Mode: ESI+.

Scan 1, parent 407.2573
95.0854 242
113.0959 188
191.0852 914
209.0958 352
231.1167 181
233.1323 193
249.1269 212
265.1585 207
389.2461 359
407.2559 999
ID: The ion is best explained as C27H35O3+. Eluted at 4.2 min.

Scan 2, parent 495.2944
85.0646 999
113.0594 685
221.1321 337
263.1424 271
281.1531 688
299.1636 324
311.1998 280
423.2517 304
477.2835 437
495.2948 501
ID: Peaks explained: 113.0594 C6H9O2+, 85.0646 C5H9O+. Likely formula C27H42O8 ([M+H]+, ion C27H43O8+). Estimated probability 0.93. Eluted at 4.3 min.

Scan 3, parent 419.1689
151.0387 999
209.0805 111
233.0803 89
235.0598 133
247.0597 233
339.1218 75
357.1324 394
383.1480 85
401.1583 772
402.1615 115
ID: Likely formula C22H26O8 ([M+H]+, ion C22H27O8+). Estimated probability 0.93. Eluted at 4.3 min.

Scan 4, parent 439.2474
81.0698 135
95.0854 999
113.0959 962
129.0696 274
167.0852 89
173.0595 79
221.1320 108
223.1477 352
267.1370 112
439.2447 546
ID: Precursor ion composition C27H35O5+; no structure assigned. Eluted at 4.3 min.

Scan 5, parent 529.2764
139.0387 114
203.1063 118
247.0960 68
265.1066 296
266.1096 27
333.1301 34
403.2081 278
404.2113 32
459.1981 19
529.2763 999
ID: Fragment formulas: 403.2081 C21H32NaO6+, 265.1066 C14H17O5+. Likely formula C28H42O8 ([M+Na]+, ion C28H42NaO8+). Estimated probability 0.95. Eluted at 4.3 min.

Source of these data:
Organism or sample type: Alternaria
Acquired on: Q Exactive
This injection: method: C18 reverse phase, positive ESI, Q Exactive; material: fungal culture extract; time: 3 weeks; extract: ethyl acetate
Title: Chemical and Genetic Fungal Diversity
